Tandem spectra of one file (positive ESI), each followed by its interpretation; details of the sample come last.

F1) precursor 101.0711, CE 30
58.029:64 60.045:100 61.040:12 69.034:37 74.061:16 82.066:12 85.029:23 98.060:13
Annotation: Composition C4H9N2O+; not identified further. Estimated probability 0.99. Retention 8.6 min.
Fragment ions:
  58.029 = C2H4NO+ (loss of C2H5N)
  60.045 = C2H6NO+ (loss of C2H3N)
  74.061 = C3H8NO+ (loss of HCN)

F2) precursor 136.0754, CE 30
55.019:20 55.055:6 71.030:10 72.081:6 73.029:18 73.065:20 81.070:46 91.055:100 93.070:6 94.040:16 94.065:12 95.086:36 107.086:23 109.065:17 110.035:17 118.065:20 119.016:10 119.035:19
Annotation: Composition C8H10NO+; not identified further. Estimated probability 1.00. Retention 8.6 min.
Fragment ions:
  55.019 = C3H3O+ (loss of C5H7N)
  55.055 = C4H7+ (loss of C4H3NO)
  81.070 = C6H9+ (loss of C2HNO)
  91.055 = C7H7+ (loss of CH3NO)
  93.070 = C7H9+ (loss of HNCO)
  94.065 = C6H8N+ (loss of C2H2O)
  109.065 = C7H9O+ (loss of HCN)
  118.065 = C8H8N+ (loss of H2O)

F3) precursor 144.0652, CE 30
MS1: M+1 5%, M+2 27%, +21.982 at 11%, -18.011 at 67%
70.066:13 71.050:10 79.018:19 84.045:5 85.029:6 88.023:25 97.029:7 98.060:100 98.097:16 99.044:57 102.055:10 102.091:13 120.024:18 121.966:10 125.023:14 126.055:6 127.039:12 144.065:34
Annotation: Composition C6H10NO3+; not identified further. Estimated probability 0.98. Retention 8.6 min.
Fragment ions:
  70.066 = C4H8N+ (loss of C2H2O3)
  71.050 = C4H7O+ (loss of C2H3NO2)
  79.018 = C5H3O+ (loss of CH7NO2)
  84.045 = C4H6NO+ (loss of C2H4O2)
  85.029 = C4H5O2+ (loss of C2H5NO)
  97.029 = C5H5O2+ (loss of CH5NO)
  98.060 = C5H8NO+ (loss of CH2O2)
  99.044 = C5H7O2+ (loss of CH3NO)
  102.055 = C4H8NO2+ (loss of C2H2O)
  126.055 = C6H8NO2+ (loss of H2O)
  127.039 = C6H7O3+ (loss of NH3)
  144.065 = precursor

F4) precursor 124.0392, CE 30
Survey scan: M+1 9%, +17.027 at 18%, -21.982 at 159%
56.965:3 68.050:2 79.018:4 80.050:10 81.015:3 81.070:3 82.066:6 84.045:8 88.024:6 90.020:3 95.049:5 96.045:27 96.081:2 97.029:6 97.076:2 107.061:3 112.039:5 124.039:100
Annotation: Composition C6H6NO2+; not identified further. Estimated probability 1.00. Retention 8.6 min.
Fragment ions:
  68.050 = C4H6N+ (loss of C2O2)
  79.018 = C5H3O+ (loss of CH3NO)
  80.050 = C5H6N+ (loss of CO2)
  96.045 = C5H6NO+ (loss of CO)
  97.029 = C5H5O2+ (loss of HCN)
  124.039 = precursor
Structure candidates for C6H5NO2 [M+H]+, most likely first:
  0.30 nicotinic acid, O=C(O)c1cccnc1
  0.70 not listed

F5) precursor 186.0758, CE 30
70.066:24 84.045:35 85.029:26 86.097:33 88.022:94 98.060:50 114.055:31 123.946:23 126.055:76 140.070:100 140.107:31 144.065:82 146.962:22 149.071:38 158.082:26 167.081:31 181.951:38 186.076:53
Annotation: Composition C8H12NO4+; not identified further. Estimated probability 0.99. Retention 8.6 min.
Fragment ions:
  70.066 = C4H8N+ (loss of C4H4O4)
  84.045 = C4H6NO+ (loss of C4H6O3)
  85.029 = C4H5O2+ (loss of C4H7NO2)
  86.097 = C5H12N+ (loss of C3O4)
  98.060 = C5H8NO+ (loss of C3H4O3)
  114.055 = C5H8NO2+ (loss of C3H4O2)
  126.055 = C6H8NO2+ (loss of C2H4O2)
  140.070 = C7H10NO2+ (loss of CH2O2)
  144.065 = C6H10NO3+ (loss of C2H2O)
  158.082 = C7H12NO3+ (loss of CO)
  186.076 = precursor

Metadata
Species: Mus musculus
Instrument: Thermo Q Exactive Orbitrap
Material: kidney
Strain: C57BL/6
Time: day 21 after surgery
Treatment: unilateral ischemia-reperfusion (UIR)
Method: positive mode
Sample metadata: surgery: UIR
Dataset: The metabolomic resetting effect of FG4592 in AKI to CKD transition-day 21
